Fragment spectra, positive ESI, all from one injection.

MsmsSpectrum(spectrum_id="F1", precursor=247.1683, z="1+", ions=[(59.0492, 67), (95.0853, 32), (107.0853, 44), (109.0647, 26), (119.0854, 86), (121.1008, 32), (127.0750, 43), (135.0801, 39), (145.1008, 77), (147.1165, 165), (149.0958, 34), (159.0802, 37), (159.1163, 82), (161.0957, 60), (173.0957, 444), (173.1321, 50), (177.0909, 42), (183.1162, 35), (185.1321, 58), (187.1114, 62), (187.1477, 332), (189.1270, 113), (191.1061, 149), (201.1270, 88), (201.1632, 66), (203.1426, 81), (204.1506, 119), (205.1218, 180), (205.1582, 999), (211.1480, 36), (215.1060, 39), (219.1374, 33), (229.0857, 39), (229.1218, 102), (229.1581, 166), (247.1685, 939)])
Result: Composition C16H23O2+; not identified further. Eluted at 974 s.
Annotated peaks: 247.1685 precursor | 229.1581 C16H21O+ (loss of H2O) | 205.1582 C14H21O+ (loss of C2H2O) | 205.1218 C13H17O2+ (loss of C3H6) | 204.1506 C14H20O+• | 203.1426 C14H19O+ (loss of C2H4O) | 201.1632 C15H21+ (loss of CH2O2) | 201.1270 C14H17O+ (loss of C2H6O) | 191.1061 C12H15O2+ (loss of C4H8) | 189.1270 C13H17O+ (loss of C3H6O) | 187.1477 C14H19+ (loss of C2H4O2) | 187.1114 C13H15O+ (loss of C3H8O) | 185.1321 C14H17+ (loss of C2H6O2) | 177.0909 C11H13O2+ (loss of C5H10) | 173.1321 C13H17+ (loss of C3H6O2) | 173.0957 C12H13O+ (loss of C4H10O) | 161.0957 C11H13O+ (loss of C5H10O) | 159.1163 C12H15+ (loss of C4H8O2) | 147.1165 C11H15+ (loss of C5H8O2) | 145.1008 C11H13+ (loss of C5H10O2) | 127.0750 C7H11O2+ (loss of C9H12) | 119.0854 C9H11+ (loss of C7H12O2) | 107.0853 C8H11+ (loss of C8H12O2) | 59.0492 C3H7O+ (loss of C13H16O)

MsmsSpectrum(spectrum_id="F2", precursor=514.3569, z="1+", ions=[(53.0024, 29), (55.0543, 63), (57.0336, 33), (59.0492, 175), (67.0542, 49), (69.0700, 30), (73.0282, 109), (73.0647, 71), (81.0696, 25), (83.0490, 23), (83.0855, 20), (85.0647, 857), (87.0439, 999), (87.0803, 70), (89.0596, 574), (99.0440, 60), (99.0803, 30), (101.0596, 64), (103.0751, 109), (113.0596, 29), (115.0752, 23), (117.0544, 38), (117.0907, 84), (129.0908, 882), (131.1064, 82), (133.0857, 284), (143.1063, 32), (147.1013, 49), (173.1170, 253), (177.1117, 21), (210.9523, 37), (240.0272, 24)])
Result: Ion C24H52NO10+, likely [M+NH4]+ of C24H48O10; structure open. Eluted at 967 s.
Annotated peaks: 173.1170 C9H17O3+ | 147.1013 C7H15O3+ | 133.0857 C6H13O3+ | 131.1064 C7H15O2+ | 129.0908 C7H13O2+ | 117.0907 C6H13O2+ | 103.0751 C5H11O2+ | 101.0596 C5H9O2+ | 99.0440 C5H7O2+ | 89.0596 C4H9O2+ | 87.0803 C5H11O+ | 87.0439 C4H7O2+ | 85.0647 C5H9O+ | 73.0647 C4H9O+ | 73.0282 C3H5O2+ | 67.0542 C5H7+ | 59.0492 C3H7O+ | 55.0543 C4H7+
Chance of each structure for C24H48O10 [M+NH4]+: C=CCOCCOCCOCCOCCOCCOCCOCCOCCOCCOC(C)C, p=12% | none of these, p=88%

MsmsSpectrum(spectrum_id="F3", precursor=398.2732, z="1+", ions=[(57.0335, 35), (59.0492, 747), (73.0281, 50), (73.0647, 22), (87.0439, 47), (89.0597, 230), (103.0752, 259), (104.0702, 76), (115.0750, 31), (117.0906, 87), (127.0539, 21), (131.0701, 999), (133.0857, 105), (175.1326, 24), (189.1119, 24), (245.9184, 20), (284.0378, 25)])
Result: Ion C18H40NO8+, likely [M+NH4]+ of C18H36O8; structure open. Eluted at 974 s.
Annotated peaks: 133.0857 C6H13O3+ | 131.0701 C6H11O3+ | 117.0906 C6H13O2+ | 103.0752 C5H11O2+ | 89.0597 C4H9O2+ | 87.0439 C4H7O2+ | 73.0281 C3H5O2+ | 59.0492 C3H7O+
Chance of each structure for C18H36O8 [M+NH4]+: CC(O)COC(C)COC(C)COC(C)COC(C)COC(C)C(=O)O (in silico), p=20% | CC(O)COC(C)COC(C)COC(C)C(=O)OC(C)COC(C)CO, p=3% | none of these, p=77%

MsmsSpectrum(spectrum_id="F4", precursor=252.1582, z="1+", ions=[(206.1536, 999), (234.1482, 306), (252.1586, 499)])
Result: Ion C14H22NO3+, likely [M+H]+ of C14H21NO3; structure open. Eluted at 954 s.
Annotated peaks: 252.1586 precursor | 234.1482 C14H20NO2+ (loss of H2O) | 206.1536 C13H20NO+ (loss of CH2O2)
Chance of each structure for C14H21NO3 [M+H]+: CC(C)CC(NCCc1ccc(O)cc1)C(=O)O, p=10% | 8-(5-hydroxy-6-methyl-2-pyridinyl)octanoic acid, Cc1nc(CCCCCCCC(=O)O)ccc1O, p=6% | 2-[(2-hydroxy-2-phenylethyl)amino]-4-methylpentanoic acid, CC(C)CC(NCC(O)c1ccccc1)C(=O)O, p=5% | none of these, p=79%

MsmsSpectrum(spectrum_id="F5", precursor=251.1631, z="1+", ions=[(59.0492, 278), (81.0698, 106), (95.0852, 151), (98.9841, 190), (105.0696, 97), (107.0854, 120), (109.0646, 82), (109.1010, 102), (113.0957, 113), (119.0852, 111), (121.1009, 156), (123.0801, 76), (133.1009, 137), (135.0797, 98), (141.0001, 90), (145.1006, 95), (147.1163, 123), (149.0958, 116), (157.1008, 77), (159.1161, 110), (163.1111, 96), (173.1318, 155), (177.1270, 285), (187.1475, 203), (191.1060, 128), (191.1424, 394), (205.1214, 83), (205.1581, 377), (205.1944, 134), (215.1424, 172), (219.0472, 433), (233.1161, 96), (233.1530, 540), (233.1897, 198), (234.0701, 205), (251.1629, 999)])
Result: Ion C15H23O3+, likely [M+H]+ of C15H22O3; structure open. Eluted at 972 s.
Annotated peaks: 251.1629 precursor | 233.1530 C15H21O2+ (loss of H2O) | 215.1424 C15H19O+ (loss of 2 H2O) | 205.1581 C14H21O+ (loss of CH2O2) | 205.1214 C13H17O2+ (loss of C2H6O) | 191.1424 C13H19O+ (loss of C2H4O2) | 191.1060 C12H15O2+ (loss of C3H8O) | 187.1475 C14H19+ (loss of CH2O2 + H2O) | 177.1270 C12H17O+ (loss of C3H6O2) | 173.1318 C13H17+ (loss of C2H6O3) | 163.1111 C11H15O+ (loss of C4H8O2) | 159.1161 C12H15+ (loss of C3H8O3) | 157.1008 C12H13+ (loss of C3H10O3) | 149.0958 C10H13O+ (loss of C5H10O2) | 147.1163 C11H15+ (loss of C4H8O3) | 145.1006 C11H13+ (loss of C4H10O3) | 135.0797 C9H11O+ (loss of C6H12O2) | 133.1009 C10H13+ (loss of C5H10O3) | 123.0801 C8H11O+ (loss of C7H12O2) | 121.1009 C9H13+ (loss of C6H10O3) | 119.0852 C9H11+ (loss of C6H12O3) | 113.0957 C7H13O+ (loss of C8H10O2) | 109.1010 C8H13+ (loss of C7H10O3) | 109.0646 C7H9O+ (loss of C8H14O2) | 107.0854 C8H11+ (loss of C7H12O3) | 105.0696 C8H9+ (loss of C7H14O3) | 95.0852 C7H11+ (loss of C8H12O3) | 81.0698 C6H9+ (loss of C9H14O3) | 59.0492 C3H7O+ (loss of C12H16O2)

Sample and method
Mass spectrometer: Q Exactive HF
Study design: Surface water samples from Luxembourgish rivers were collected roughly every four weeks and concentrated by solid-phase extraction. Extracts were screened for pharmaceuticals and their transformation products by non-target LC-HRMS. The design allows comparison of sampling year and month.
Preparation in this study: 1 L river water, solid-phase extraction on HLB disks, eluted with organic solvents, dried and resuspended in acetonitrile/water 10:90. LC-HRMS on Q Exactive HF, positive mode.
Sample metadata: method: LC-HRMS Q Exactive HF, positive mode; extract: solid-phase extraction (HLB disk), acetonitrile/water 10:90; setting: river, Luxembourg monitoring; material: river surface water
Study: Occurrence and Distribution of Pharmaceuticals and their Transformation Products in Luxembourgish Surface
